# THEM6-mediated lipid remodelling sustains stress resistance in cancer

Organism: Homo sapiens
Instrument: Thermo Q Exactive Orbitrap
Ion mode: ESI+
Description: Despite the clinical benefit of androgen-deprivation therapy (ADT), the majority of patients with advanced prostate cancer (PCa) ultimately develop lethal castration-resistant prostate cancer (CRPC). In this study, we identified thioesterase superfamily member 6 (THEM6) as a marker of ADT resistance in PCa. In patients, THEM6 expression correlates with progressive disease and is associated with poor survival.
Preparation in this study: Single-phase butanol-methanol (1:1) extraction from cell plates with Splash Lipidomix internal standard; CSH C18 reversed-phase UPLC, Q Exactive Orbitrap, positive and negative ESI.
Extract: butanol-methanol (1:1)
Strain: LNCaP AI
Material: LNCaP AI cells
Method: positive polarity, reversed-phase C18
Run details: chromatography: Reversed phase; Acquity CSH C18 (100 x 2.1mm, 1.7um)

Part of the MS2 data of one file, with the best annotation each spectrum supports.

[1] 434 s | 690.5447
152.135 1 / 161.880 2
183.201 2 / 184.073 100 C5H15NO4P+
185.076 2 / 305.076 2
306.725 2 / 549.475 3
Interpretation: ether phosphatidylcholine; PC O-30:1; C38H76NO7P; [M+H]+.

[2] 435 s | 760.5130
62.898 7 / 64.928 7
184.073 100 / 233.912 8
507.609 8 / 575.504 80 C37H67O4+ (loss of C3H8NO6P)
Interpretation: [M+H]+ of PS 34:2, C40H74NO10P (rule-based lipid annotation).

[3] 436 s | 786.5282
59.049 7 C3H7O+ / 62.070 5
65.030 5 / 137.952 6
141.180 6 / 184.074 7
211.144 6 / 275.144 6 C20H19O+
399.006 6 / 601.520 100 C39H69O4+ (loss of C3H8NO6P)
611.420 6 / 708.018 7
759.996 7 / 767.937 7
Interpretation: PS 36:3, C42H76NO10P, [M+H]+; phosphatidylserine by its class-specific fragments. Only the total of carbons and double bonds is known.

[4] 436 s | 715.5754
51.918 2 / 120.959 3
184.073 100 C5H15NO4P+ / 276.029 3
387.248 3 / 510.134 3
527.167 3 / 701.094 3
Interpretation: Lipid: SM 35:2;O2 (C40H79N2O6P, [M+H]+).

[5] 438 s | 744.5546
59.050 1 / 84.061 1
86.097 2 / 104.899 1
184.073 100 C5H15NO4P+ / 327.787 1
378.071 1 / 537.947 1
548.757 1
Interpretation: Composition C41H79NO8P+; not identified further. Likely class: Glycerophospholipids. (p = 0.97)

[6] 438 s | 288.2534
88.019 2 / 88.076 49 C4H10NO+
106.086 100 C4H12NO2+ (loss of C12H22O) / 227.201 22 C14H27O2+ (loss of C2H7NO)
270.243 5 C16H32NO2+ (loss of H2O) / 288.253 24 C16H34NO3+ (precursor)
Interpretation: [M+H]+ of C16H33NO3: Lauryl diethanolamide, CCCCCCCCCCCC(=O)N(CCO)CCO, or an isomer much like it. Likely class: Fatty Acyls. (p = 0.99).
Chance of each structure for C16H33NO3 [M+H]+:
Lauryl diethanolamide, CCCCCCCCCCCC(=O)N(CCO)CCO 0.16
none of these 0.84

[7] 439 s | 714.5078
81.070 7 C6H9+ / 90.939 3
95.086 4 C7H11+ / 122.003 4
134.926 4 / 184.074 55 C5H15NO4P+
185.214 3 / 229.821 4
337.276 4 / 439.655 4
559.899 4 / 573.408 6
573.489 100 C37H65O4+ (loss of C2H8NO4P)
Interpretation: Composition C39H73NO8P+; not identified further. Likely class: Glycerophospholipids. (p = 1.00)

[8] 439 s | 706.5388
86.096 2 / 184.074 100 C5H15NO4P+
185.076 1 / 706.544 2 C38H77NO8P+ (precursor)
Interpretation: Likely formula C38H76NO8P ([M+H]+, ion C38H77NO8P+). Likely class: Glycerophospholipids. (p = 0.97)
